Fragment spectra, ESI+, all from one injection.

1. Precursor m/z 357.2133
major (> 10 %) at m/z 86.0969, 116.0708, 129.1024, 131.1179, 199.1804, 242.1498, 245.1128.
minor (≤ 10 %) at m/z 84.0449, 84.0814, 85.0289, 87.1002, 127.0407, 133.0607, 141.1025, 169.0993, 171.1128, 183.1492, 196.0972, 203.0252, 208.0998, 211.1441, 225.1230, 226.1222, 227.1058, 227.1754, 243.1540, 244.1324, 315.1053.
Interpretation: C16H29N4O5+; most likely C16H28N4O5 as [M+H]+. No structure assigned. Observed at 54 s.
Peak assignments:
  245.1128 C10H17N2O5+ loss of C6H12N2
  242.1498 C11H20N3O3+ loss of C5H9NO2
  227.1754 C12H23N2O2+ loss of C4H6N2O3
  226.1222 C15H16NO+ loss of CH13N3O4
  225.1230 C11H17N2O3+ loss of C5H12N2O2
  211.1441 C11H19N2O2+ loss of C5H10N2O3
  199.1804 C11H23N2O+ loss of C5H6N2O4
  196.0972 C10H14NO3+ loss of C6H15N3O2
  183.1492 C10H19N2O+ loss of C6H10N2O4
  171.1128 C8H15N2O2+ loss of C8H14N2O3
  141.1025 C7H13N2O+
  133.0607 C4H9N2O3+
  131.1179 C6H15N2O+
  129.1024 C6H13N2O+
  116.0708 C5H10NO2+
  86.0969 C5H12N+
  85.0289 C4H5O2+
  84.0814 C5H10N+
  84.0449 C4H6NO+

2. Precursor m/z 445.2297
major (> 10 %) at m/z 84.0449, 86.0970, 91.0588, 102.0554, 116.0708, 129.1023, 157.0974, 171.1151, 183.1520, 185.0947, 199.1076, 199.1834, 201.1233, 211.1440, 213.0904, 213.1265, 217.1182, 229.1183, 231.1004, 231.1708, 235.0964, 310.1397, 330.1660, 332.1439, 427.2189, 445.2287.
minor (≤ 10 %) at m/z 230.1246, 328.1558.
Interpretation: C19H33N4O8+; most likely C19H32N4O8 as [M+H]+. No structure assigned. Observed at 55 s.
Peak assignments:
  445.2287 C19H33N4O8+ precursor
  427.2189 C19H31N4O7+ loss of H2O
  330.1660 C14H24N3O6+ loss of C5H9NO2
  310.1397 C14H20N3O5+ loss of C5H13NO3
  235.0964 C13H15O4+
  231.1708 C11H23N2O3+
  231.1004 C12H13N3O2+•
  229.1183 C10H17N2O4+
  217.1182 C9H17N2O4+
  213.1265 C13H15N3+•
  213.0904 C14H13O2+
  211.1440 C11H19N2O2+
  201.1233 C9H17N2O3+
  199.1076 C9H15N2O3+
  185.0947 C11H11N3+•
  157.0974 C7H13N2O2+
  129.1023 C6H13N2O+
  116.0708 C5H10NO2+
  102.0554 C4H8NO2+
  86.0970 C5H12N+
  84.0449 C4H6NO+

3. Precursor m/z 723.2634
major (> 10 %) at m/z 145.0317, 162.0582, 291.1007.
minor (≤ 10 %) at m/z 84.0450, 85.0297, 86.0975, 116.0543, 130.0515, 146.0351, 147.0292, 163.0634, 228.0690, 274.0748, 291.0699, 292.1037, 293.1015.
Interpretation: Unassigned. Observed at 56 s.

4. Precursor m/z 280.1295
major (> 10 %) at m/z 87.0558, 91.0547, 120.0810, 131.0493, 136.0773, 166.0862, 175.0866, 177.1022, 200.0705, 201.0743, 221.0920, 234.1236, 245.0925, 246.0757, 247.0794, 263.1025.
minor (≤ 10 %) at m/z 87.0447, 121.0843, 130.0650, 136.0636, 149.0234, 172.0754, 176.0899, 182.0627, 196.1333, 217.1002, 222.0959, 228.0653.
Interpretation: asparaginyl-phenylalanine, C13H17N3O4, [M+H]+, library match (level 2). SMILES O=C(N)CC(N)C(=O)NC(Cc1ccccc1)C(=O)O Stereochemistry is not determined. Observed at 56 s.
Peak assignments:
  263.1025 C13H15N2O4+ loss of NH3
  245.0925 C13H13N2O3+ loss of H2O + NH3
  234.1236 C12H16N3O2+ loss of CH2O2
  221.0920 C11H13N2O3+ from *C(N)C(=O)NC(Cc1ccccc1)C(=O)O
  200.0705 C12H10NO2+ loss of CH8N2O2
  177.1022 C10H13N2O+ loss of C3H5NO3
  175.0866 C10H11N2O+ loss of C3H7NO3
  172.0754 C11H10NO+ loss of C2H8N2O3
  166.0862 C9H12NO2+ from *NC(Cc1ccccc1)C(=O)O
  149.0234 C8H5O3+ loss of C5H13N3O
  131.0493 C9H7O+ loss of C4H11N3O3
  130.0650 C9H8N+ loss of C4H10N2O4
  120.0810 C8H10N+ phenylalanine immonium
  91.0547 C7H7+ benzyl/tropylium
  87.0558 C3H7N2O+ loss of C10H11NO3

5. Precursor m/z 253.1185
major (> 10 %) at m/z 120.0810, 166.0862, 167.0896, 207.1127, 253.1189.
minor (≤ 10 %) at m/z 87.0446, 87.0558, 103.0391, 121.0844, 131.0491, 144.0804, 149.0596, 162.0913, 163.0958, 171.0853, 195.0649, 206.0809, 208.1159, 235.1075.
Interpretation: Level 3: C12H16N2O4 | [M+H]+ | Ser-phe or isomer | NC(CO)C(=O)NC(Cc1ccccc1)C(=O)O. Observed at 57 s.
Peak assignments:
  253.1189 C12H17N2O4+ precursor
  235.1075 C12H15N2O3+ loss of H2O
  207.1127 C11H15N2O2+ loss of CH2O2
  166.0862 C9H12NO2+ loss of C3H5NO2
  162.0913 C10H12NO+ loss of C2H5NO3
  149.0596 C9H9O2+ loss of C3H8N2O2
  144.0804 C10H10N+ loss of C2H7NO4
  131.0491 C9H7O+ loss of C3H10N2O3
  120.0810 C8H10N+ loss of C4H7NO4
  87.0558 C3H7N2O+ loss of C9H10O3

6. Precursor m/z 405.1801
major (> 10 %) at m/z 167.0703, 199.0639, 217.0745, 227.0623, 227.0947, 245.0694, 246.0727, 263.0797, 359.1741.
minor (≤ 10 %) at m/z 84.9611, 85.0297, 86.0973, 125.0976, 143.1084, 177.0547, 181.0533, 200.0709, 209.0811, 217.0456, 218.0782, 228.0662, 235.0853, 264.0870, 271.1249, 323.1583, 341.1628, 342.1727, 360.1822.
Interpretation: No confident match or formula. Observed at 59 s.

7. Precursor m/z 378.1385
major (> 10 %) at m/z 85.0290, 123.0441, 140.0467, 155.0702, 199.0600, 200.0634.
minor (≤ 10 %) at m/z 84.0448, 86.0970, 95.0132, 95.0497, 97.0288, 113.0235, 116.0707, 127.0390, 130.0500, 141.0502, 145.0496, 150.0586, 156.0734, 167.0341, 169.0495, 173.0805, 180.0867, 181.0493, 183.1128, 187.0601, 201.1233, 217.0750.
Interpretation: [M+NH4]+ of C15H20O10: Glucosyringic acid, COc1cc(C(=O)O)cc(OC)c1OC1OC(CO)C(O)C(O)C1O, or an isomer much like it. Observed at 60 s.
Peak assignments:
  199.0600 C9H11O5+ loss of C6H13NO5
  187.0601 C8H11O5+ loss of C7H13NO5
  181.0493 C9H9O4+ loss of C6H15NO6
  180.0867 C6H14NO5+ loss of C9H10O5
  169.0495 C8H9O4+
  155.0702 C8H11O3+
  145.0496 C6H9O4+
  140.0467 C7H8O3+•
  123.0441 C7H7O2+
  113.0235 C5H5O3+
  95.0497 C6H7O+
  85.0290 C4H5O2+
Chance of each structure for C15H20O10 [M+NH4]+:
  Glucosyringic acid, COc1cc(C(=O)O)cc(OC)c1OC1OC(CO)C(O)C(O)C1O: 0.40
  Benzoic acid + 1O, 2MeO, O-Hex, COc1cc(C(=O)OC2OC(CO)C(O)C(O)C2O)cc(OC)c1O: 0.12
  none of these: 0.48

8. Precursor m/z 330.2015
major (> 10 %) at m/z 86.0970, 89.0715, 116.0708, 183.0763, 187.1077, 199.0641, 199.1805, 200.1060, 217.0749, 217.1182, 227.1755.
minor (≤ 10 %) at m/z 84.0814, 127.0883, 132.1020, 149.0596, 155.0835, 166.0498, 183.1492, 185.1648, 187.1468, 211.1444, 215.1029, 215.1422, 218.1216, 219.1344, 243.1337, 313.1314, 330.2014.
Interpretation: C15H28N3O5+; most likely C15H27N3O5 as [M+H]+. No structure assigned. Observed at 61 s.
Peak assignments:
  330.2014 C15H28N3O5+ precursor
  243.1337 C11H19N2O4+ loss of C4H9NO
  227.1755 C12H23N2O2+ loss of C3H5NO3
  219.1344 C9H19N2O4+ loss of C6H9NO
  217.1182 C9H17N2O4+ loss of C6H11NO
  215.1029 C9H15N2O4+ loss of C6H13NO
  211.1444 C11H19N2O2+ loss of C4H9NO3
  199.1805 C11H23N2O+ loss of C4H5NO4
  187.1077 C8H15N2O3+ loss of C7H13NO2
  185.1648 C10H21N2O+ loss of C5H7NO4
  183.1492 C10H19N2O+ loss of C5H9NO4
  183.0763 C8H11N2O3+ loss of C7H17NO2
  149.0596 C9H9O2+ loss of C6H19N3O3
  132.1020 C6H14NO2+ loss of C9H14N2O3
  116.0708 C5H10NO2+
  89.0715 C3H9N2O+
  86.0970 C5H12N+
  84.0814 C5H10N+
Chance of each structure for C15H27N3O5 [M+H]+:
  Ile-Pro-Thr, CCC(C)C(N)C(=O)N1CCCC1C(=O)NC(C(=O)O)C(C)O: 0.19
  Leu-Pro-Thr, CC(C)CC(N)C(=O)N1CCCC1C(=O)NC(C(=O)O)C(C)O: 0.06
  Ile-Thr-Pro, CCC(C)C(N)C(=O)NC(C(=O)N1CCCC1C(=O)O)C(C)O: 0.03
  none of these: 0.72

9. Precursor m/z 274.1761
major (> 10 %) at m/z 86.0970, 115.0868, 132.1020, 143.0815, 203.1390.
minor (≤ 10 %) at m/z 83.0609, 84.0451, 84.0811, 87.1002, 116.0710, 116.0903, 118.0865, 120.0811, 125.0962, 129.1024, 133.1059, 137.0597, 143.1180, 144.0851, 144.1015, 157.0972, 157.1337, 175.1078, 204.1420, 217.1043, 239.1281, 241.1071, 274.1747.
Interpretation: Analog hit: Ala-Ala-Ala | CC(N)C(=O)NC(C)C(=O)NC(C)C(=O)O | [M+H]+ | delta +42.0470 | +C3H6. 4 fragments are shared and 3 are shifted. That gives C12H23N3O4 ([M+H]+). The link is tentative. Observed at 61 s.
Peak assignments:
  274.1747 C12H24N3O4+ precursor
  203.1390 C9H19N2O3+ loss of C3H5NO
  157.1337 C8H17N2O+ loss of C4H7NO3
  143.0815 C6H11N2O2+ loss of C6H13NO2
  132.1020 C6H14NO2+ loss of C6H10N2O2
  115.0868 C5H11N2O+ loss of C7H13NO3

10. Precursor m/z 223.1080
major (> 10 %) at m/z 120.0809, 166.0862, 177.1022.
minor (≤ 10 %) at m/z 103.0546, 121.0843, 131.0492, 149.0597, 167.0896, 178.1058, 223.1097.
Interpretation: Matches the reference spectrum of Glycyl-L-phenylalanine. Formula C11H14N2O3, ion [M+H]+, structure NCC(=O)NC(Cc1ccccc1)C(=O)O. Observed at 63 s.
Peak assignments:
  223.1097 C11H15N2O3+ precursor
  177.1022 C10H13N2O+ loss of CH2O2
  166.0862 C9H12NO2+ from *NC(Cc1ccccc1)C(=O)O
  149.0597 C9H9O2+ from *C(Cc1ccccc1)C(=O)O
  131.0492 C9H7O+ loss of C2H8N2O2
  120.0809 C8H10N+ phenylalanine immonium
  103.0546 C8H7+ loss of C3H8N2O3

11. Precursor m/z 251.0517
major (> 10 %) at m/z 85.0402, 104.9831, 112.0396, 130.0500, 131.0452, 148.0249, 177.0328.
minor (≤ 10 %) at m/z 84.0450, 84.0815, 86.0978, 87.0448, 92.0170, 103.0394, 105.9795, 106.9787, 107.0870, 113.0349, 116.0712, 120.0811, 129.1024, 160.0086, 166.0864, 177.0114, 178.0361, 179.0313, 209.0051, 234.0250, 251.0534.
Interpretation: C8H15N2O3S2+; most likely C8H14N2O3S2 as [M+H]+. No structure assigned. Observed at 63 s.
Peak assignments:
  251.0534 C8H15N2O3S2+ precursor
  209.0051 C5H9N2O3S2+ loss of C3H6
  177.0328 C5H9N2O3S+ loss of C3H6S
  148.0249 C5H10NS2+ loss of C3H5NO3
  131.0452 C4H7N2O3+ loss of C4H8S2
  130.0500 C5H8NO3+ loss of C3H7NS2
  129.1024 C6H13N2O+ loss of C2H2O2S2
  113.0349 C4H5N2O2+ loss of C4H10OS2
  112.0396 C5H6NO2+ loss of C3H9NOS2
  104.9831 C3H5S2+ loss of C5H10N2O3
  92.0170 C2H6NOS+ loss of C6H9NO2S
  85.0402 C3H5N2O+ loss of C5H10O2S2
  84.0450 C4H6NO+ loss of C4H9NO2S2
Chance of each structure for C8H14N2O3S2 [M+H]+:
  C=CCSSCC(N)C(=O)NCC(=O)O (in silico): 0.22
  none of these: 0.78

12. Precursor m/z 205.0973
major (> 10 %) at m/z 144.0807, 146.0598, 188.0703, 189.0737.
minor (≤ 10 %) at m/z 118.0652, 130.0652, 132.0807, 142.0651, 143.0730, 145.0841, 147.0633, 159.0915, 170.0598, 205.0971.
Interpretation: [M+H]+ of Tryptophan (C11H12N2O2); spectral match. NC(Cc1c[nH]c2ccccc12)C(=O)O The spectrum does not separate it from O=C(O)CNCc1c[nH]c2ccccc12. Observed at 64 s.
Peak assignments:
  205.0971 C11H13N2O2+ precursor
  188.0703 C11H10NO2+ loss of NH3
  170.0598 C11H8NO+ loss of H2O + NH3
  159.0915 C10H11N2+ loss of CH2O2
  146.0598 C9H8NO+ loss of C2H5NO
  144.0807 C10H10N+ loss of CH3NO2
  142.0651 C10H8N+ loss of CH5NO2
  132.0807 C9H10N+ loss of C2H3NO2
  130.0652 C9H8N+ loss of C2H5NO2
  118.0652 C8H8N+ loss of C3H5NO2

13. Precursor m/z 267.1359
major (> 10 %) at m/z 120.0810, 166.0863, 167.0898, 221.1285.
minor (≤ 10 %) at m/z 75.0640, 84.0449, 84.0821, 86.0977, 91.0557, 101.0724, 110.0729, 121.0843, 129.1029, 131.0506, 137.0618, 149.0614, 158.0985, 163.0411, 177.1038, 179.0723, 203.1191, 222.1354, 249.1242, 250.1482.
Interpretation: No annotation. Observed at 64 s.

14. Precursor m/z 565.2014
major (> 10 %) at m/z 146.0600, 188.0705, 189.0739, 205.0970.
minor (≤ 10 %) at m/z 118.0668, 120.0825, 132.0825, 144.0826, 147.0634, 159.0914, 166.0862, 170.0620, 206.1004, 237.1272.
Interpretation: Unknown. Observed at 64 s.

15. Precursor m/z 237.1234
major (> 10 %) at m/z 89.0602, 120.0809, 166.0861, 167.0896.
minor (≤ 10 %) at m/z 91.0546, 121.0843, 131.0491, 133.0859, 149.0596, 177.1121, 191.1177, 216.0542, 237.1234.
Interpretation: Composition C12H17N2O3+; not identified further. Observed at 65 s.
Peak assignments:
  237.1234 C12H17N2O3+ precursor
  191.1177 C11H15N2O+ loss of CH2O2
  166.0861 C9H12NO2+ loss of C3H5NO
  120.0809 C8H10N+ loss of C4H7NO3
Chance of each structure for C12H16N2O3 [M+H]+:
  Ala-phe, CC(N)C(=O)NC(Cc1ccccc1)C(=O)O: 0.29
  2-(ethylcarbamoylamino)-3-phenylpropanoic acid, CCNC(=O)NC(Cc1ccccc1)C(=O)O: 0.08
  beta-Ala-Phe, NCCC(=O)NC(Cc1ccccc1)C(=O)O: 0.03
  none of these: 0.60

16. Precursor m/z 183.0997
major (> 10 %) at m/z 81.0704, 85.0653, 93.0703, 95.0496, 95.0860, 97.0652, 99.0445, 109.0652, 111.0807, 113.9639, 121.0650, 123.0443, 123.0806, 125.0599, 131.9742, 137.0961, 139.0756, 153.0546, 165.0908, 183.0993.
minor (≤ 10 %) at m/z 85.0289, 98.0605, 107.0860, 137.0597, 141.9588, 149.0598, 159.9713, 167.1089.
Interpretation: C6H11N6O+ fits the precursor and fragments; [M+H]+ of C6H10N6O. Structure not assigned. Observed at 65 s.

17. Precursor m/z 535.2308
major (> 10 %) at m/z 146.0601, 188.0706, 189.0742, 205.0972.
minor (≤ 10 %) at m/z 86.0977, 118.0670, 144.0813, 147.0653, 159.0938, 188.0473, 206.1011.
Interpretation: Unassigned. Observed at 65 s.

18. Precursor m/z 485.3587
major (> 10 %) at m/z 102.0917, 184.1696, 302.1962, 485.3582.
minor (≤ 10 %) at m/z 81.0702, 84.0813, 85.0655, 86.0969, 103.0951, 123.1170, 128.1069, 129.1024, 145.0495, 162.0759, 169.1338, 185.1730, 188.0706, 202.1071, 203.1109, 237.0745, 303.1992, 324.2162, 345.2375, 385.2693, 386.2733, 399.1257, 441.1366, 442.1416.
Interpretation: C26H49N2O6+; most likely C26H48N2O6 as [M+H]+. No structure assigned. Observed at 67 s.
Peak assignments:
  485.3582 C26H49N2O6+ precursor
  385.2693 C20H37N2O5+ loss of C6H12O
  302.1962 C15H28NO5+ loss of C11H21NO
  202.1071 C9H16NO4+
  184.1696 C11H22NO+
  128.1069 C7H14NO+
  123.1170 C9H15+
  102.0917 C5H12NO+
  84.0813 C5H10N+
Chance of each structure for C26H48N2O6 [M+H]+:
  CC1(C)CC(OC(=O)CCC(=O)OC2CC(C)(C)N(CCO)C(C)(C)C2)CC(C)(C)N1CCO: 0.49
  CCON1C(C)(C)CC(OC(=O)CCC(=O)OC2CC(C)(C)N(OCC)C(C)(C)C2)CC1(C)C: 0.05
  none of these: 0.46

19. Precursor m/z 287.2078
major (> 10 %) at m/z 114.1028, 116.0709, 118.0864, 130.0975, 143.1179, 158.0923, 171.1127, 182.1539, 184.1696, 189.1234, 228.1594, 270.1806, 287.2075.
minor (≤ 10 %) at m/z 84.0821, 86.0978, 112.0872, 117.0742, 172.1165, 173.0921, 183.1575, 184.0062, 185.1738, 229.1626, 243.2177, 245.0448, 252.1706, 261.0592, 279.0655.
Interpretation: Formula C13H26N4O3 ([M+H]+), rings plus double bonds: 3. No structure assigned. Observed at 69 s.
Peak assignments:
  287.2075 C13H27N4O3+ precursor
  270.1806 C13H24N3O3+ loss of NH3
  252.1706 C13H22N3O2+ loss of H2O + NH3
  243.2177 C12H27N4O+ loss of CO2
  228.1594 C12H22NO3+ loss of CH5N3
  189.1234 C8H17N2O3+ loss of C5H10N2
  184.1696 C11H22NO+ loss of C2H5N3O2
  182.1539 C11H20NO+ loss of C2H7N3O2
  173.0921 C7H13N2O3+ loss of C6H14N2
  171.1127 C8H15N2O2+ loss of C5H12N2O
  158.0923 C6H12N3O2+ loss of C7H15NO
  143.1179 C7H15N2O+ loss of C6H12N2O2
  130.0975 C5H12N3O+ loss of C8H15NO2
  118.0864 C5H12NO2+ loss of C8H15N3O
  116.0709 C5H10NO2+ loss of C8H17N3O
  114.1028 C5H12N3+ loss of C8H15NO3
  112.0872 C5H10N3+ loss of C8H17NO3

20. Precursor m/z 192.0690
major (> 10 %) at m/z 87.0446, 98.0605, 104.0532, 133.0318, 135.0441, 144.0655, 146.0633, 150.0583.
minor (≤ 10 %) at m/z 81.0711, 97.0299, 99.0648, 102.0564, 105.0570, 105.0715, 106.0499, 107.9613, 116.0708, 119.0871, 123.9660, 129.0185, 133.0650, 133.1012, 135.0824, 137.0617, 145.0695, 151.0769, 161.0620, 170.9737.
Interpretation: C7H13NO3S, [M+H]+: N-acetyl-dl-methionine or an isomer (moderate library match). CSCCC(N=C(C)O)C(=O)O The spectrum does not separate it from CCCC(=O)NC(CS)C(=O)O. Observed at 70 s.
Peak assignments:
  150.0583 C5H12NO2S+ loss of C2H2O
  146.0633 C6H12NOS+ loss of CH2O2
  144.0655 C6H10NO3+ loss of CH4S
  133.0318 C5H9O2S+ loss of C2H5NO
  104.0532 C4H10NS+ loss of C3H4O3
  98.0605 C5H8NO+ loss of C2H6O2S

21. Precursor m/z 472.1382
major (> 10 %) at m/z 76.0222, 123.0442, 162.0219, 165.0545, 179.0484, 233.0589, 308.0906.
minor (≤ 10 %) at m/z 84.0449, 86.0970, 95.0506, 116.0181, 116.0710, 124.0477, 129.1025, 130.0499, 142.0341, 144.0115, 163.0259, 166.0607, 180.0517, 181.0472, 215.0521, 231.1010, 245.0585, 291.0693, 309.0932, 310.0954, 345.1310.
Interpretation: C19H26N3O9S+; most likely C19H25N3O9S as [M+H]+. No structure assigned. Class: Carboxylic acids and derivatives. Observed at 71 s.
Peak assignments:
  345.1310 C14H21N2O8+ loss of C5H5NOS
  308.0906 C10H18N3O6S+ loss of C9H8O3
  233.0589 C8H13N2O4S+
  165.0545 C9H9O3+
  162.0219 C5H8NO3S+
  144.0115 C5H6NO2S+
  130.0499 C5H8NO3+
  129.1025 C6H13N2O+
  123.0442 C7H7O2+
  86.0970 C5H12N+
  84.0449 C4H6NO+
  76.0222 C2H6NS+

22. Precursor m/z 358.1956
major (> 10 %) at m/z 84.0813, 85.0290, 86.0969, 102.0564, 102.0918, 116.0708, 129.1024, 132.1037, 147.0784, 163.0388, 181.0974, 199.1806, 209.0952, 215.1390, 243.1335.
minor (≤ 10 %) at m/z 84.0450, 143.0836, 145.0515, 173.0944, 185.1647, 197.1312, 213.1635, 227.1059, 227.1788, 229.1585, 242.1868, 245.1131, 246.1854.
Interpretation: C16H28N3O6+; most likely C16H27N3O6 as [M+H]+. No structure assigned. Observed at 71 s.
Peak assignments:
  245.1131 C10H17N2O5+ loss of C6H11NO
  243.1335 C11H19N2O4+ loss of C5H9NO2
  242.1868 C12H24N3O2+ loss of C4H4O4
  215.1390 C10H19N2O3+ loss of C6H9NO3
  209.0952 C13H11N3+•
  199.1806 C11H23N2O+ loss of C5H5NO5
  185.1647 C10H21N2O+ loss of C6H7NO5
  181.0974 C9H13N2O2+ loss of C7H15NO4
  163.0388 C9H7O3+ loss of C7H21N3O3
  147.0784 C8H9N3+•
  129.1024 C6H13N2O+
  116.0708 C5H10NO2+
  102.0918 C5H12NO+
  86.0969 C5H12N+
  85.0290 C4H5O2+
  84.0813 C5H10N+
  84.0450 C4H6NO+

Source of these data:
Listed for the study as a whole: Homo sapiens, environmental samples
MS platform: Orbitrap (Q-Exactive)
Preparation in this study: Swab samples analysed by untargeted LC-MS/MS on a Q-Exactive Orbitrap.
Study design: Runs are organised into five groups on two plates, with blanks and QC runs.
Sample: material: swab
Accession: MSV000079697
